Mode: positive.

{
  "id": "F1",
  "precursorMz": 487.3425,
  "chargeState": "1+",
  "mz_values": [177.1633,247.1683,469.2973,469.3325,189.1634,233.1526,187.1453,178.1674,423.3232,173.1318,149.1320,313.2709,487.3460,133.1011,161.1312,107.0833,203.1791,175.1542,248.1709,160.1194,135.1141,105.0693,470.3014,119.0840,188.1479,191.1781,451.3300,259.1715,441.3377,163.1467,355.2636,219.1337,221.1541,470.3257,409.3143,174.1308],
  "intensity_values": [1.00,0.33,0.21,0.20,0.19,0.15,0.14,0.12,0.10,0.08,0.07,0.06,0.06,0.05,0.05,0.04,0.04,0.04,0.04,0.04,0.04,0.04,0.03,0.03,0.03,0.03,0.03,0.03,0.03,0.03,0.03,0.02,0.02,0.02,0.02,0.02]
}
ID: C30H47O5+; most likely C30H46O5 as [M+H]+. No structure assigned. Class: Prenol lipids. (p = 0.95). Observed at 4.8 min.
Peak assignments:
  423.3232: C29H43O2+ (CH2O2 + H2O lost)
  313.2709: C19H37O3+ (C11H10O2 lost)
  247.1683: C16H23O2+
  233.1526: C15H21O2+
  203.1791: C15H23+
  189.1634: C14H21+
  177.1633: C13H21+
  173.1318: C13H17+
  161.1312: C12H17+
  149.1320: C11H17+
  133.1011: C10H13+

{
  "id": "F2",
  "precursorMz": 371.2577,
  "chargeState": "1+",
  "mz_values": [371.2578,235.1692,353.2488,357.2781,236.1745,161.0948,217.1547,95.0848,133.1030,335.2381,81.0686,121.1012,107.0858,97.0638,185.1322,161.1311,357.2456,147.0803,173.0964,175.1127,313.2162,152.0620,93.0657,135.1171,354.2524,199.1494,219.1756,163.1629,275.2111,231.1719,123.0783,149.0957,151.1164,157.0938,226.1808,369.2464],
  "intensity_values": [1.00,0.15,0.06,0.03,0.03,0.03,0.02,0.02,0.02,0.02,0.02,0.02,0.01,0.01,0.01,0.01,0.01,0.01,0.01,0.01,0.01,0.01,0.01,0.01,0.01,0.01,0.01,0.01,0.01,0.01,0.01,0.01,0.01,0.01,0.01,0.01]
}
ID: The ion is C24H35O3+. (p = 0.99). Observed at 4.7 min.
Peak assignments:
  371.2578: C24H35O3+ precursor
  313.2162: C21H29O2+ (C3H6O lost)
  235.1692: C15H23O2+ (C9H12O lost)
  185.1322: C14H17+ (C10H18O3 lost)
  173.0964: C12H13O+ (C12H22O2 lost)
  161.1311: C12H17+
  161.0948: C11H13O+
  149.0957: C10H13O+
  147.0803: C10H11O+
  135.1171: C10H15+
  121.1012: C9H13+
  107.0858: C8H11+
  97.0638: C6H9O+
  95.0848: C7H11+

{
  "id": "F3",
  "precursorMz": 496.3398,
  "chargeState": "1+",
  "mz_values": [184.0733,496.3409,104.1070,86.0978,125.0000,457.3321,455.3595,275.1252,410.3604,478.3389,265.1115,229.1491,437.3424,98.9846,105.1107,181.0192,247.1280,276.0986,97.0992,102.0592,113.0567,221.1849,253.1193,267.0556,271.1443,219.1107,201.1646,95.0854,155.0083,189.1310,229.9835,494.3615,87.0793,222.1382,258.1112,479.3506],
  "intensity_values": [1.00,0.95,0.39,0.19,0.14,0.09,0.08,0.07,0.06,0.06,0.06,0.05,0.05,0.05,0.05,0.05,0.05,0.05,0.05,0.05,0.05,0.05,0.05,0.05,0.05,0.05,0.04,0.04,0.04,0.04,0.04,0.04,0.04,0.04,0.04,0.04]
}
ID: lysophosphatidylcholine; LPC 16:0; C24H50NO7P; [M+H]+. The spectrum gives chain length, not branching or attachment site. Observed at 4.8 min.
Peak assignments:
  496.3409: C24H51NO7P+ precursor
  275.1252: C9H24O7P+
  271.1443: C14H24O3P+
  253.1193: C10H22O5P+
  184.0733: C5H15NO4P+
  125.0000: C2H6O4P+
  104.1070: C5H14NO+
  98.9846: H4O4P+
  95.0854: C7H11+

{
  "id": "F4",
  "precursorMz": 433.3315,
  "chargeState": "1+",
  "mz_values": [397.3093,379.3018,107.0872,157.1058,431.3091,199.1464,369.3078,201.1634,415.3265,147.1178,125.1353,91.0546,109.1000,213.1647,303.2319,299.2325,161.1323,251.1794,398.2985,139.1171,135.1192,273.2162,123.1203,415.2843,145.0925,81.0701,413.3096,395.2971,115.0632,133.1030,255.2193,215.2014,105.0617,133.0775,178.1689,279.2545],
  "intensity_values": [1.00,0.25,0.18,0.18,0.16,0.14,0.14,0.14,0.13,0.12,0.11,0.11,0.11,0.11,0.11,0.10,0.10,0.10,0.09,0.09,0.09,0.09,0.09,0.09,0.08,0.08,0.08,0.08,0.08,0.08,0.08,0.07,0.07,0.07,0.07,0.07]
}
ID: The ion is C27H45O4+. (p = 0.98). Observed at 4.8 min.
Peak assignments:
  397.3093: C27H41O2+ (2 H2O lost)
  303.2319: C20H31O2+ (C7H14O2 lost)
  201.1634: C15H21+
  199.1464: C15H19+
  161.1323: C12H17+
  109.1000: C8H13+
  91.0546: C7H7+
  81.0701: C6H9+
Candidates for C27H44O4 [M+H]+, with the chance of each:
  Calcitetrol, C=C1C(=CC=C2CCCC3(C)C2CCC3C(C)CCC(O)C(C)(C)O)CC(O)CC1O, p=0.19
  3beta,7alpha-Dihydroxy-5-cholestenoate, CC(CCCC(C)C1CCC2C3C(O)C=C4CC(O)CCC4(C)C3CCC12C)C(=O)O, p=0.04
  none of these, p=0.77

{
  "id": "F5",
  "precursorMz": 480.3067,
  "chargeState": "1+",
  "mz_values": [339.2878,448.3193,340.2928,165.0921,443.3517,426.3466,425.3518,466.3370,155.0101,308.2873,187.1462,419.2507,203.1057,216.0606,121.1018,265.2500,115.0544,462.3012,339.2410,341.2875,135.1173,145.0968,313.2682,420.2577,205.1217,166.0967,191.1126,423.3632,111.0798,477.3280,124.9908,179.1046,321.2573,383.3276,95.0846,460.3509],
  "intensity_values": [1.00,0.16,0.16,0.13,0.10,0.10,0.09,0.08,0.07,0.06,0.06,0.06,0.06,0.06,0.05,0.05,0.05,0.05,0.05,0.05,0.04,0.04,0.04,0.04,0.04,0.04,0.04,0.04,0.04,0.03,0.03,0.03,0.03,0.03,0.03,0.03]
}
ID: lysophosphatidylethanolamine; LPE 18:1; C23H46NO7P; [M+H]+. Observed at 4.9 min.
Peak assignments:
  339.2878: C21H39O3+ (C2H8NO4P lost)
  203.1057: C13H15O2+
  155.0101: C3H8O5P+
  135.1173: C10H15+
  121.1018: C9H13+
  115.0544: C9H7+

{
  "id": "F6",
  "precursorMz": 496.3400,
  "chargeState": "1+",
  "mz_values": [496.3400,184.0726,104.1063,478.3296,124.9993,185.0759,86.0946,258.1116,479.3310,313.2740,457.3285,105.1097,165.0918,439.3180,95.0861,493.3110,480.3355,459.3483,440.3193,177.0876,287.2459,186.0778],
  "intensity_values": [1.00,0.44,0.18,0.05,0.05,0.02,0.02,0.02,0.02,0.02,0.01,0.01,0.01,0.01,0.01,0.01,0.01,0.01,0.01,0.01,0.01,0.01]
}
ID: lysophosphatidylcholine; LPC 16:0; C24H50NO7P; [M+H]+. Branching and the place of the chain on the backbone are not determined. Observed at 4.8 min.
Peak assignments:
  496.3400: C24H51NO7P+ precursor
  478.3296: C24H49NO6P+ (H2O lost)
  184.0726: C5H15NO4P+
  124.9993: C2H6O4P+
  104.1063: C5H14NO+

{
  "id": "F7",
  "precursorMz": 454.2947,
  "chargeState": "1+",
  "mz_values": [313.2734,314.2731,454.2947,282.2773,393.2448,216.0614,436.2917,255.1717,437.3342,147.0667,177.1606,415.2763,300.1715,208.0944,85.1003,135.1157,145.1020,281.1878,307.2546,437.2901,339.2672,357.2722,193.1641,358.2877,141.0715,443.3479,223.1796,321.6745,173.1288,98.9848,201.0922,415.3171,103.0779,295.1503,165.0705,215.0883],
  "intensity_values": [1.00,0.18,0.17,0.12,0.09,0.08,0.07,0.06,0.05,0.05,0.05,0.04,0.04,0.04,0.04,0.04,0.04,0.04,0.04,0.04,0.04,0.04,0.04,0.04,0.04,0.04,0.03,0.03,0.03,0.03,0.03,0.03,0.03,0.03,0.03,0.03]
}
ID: LPE 16:0, C21H44NO7P, [M+H]+; lysophosphatidylethanolamine by its class-specific fragments. Observed at 4.6 min.
Peak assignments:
  454.2947: C21H45NO7P+ precursor
  313.2734: C19H37O3+ (C2H8NO4P lost)
  282.2773: C18H36NO+ (C3H9O6P lost)
  281.1878: C13H30O4P+ (C8H15NO3 lost)
  255.1717: C11H28O4P+ (C10H17NO3 lost)
  216.0614: C5H15NO6P+
  135.1157: C10H15+
  85.1003: C6H13+

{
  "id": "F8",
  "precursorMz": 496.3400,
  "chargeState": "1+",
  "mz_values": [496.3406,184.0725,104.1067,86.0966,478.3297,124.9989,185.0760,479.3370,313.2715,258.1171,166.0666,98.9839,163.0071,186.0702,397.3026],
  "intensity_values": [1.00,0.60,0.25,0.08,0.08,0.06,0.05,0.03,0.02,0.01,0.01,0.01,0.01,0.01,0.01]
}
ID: lysophosphatidylcholine; LPC 16:0; C24H50NO7P; [M+H]+. Observed at 4.8 min.
Peak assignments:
  496.3406: C24H51NO7P+ precursor
  478.3297: C24H49NO6P+ (H2O lost)
  184.0725: C5H15NO4P+
  124.9989: C2H6O4P+
  104.1067: C5H14NO+
  86.0966: C5H12N+
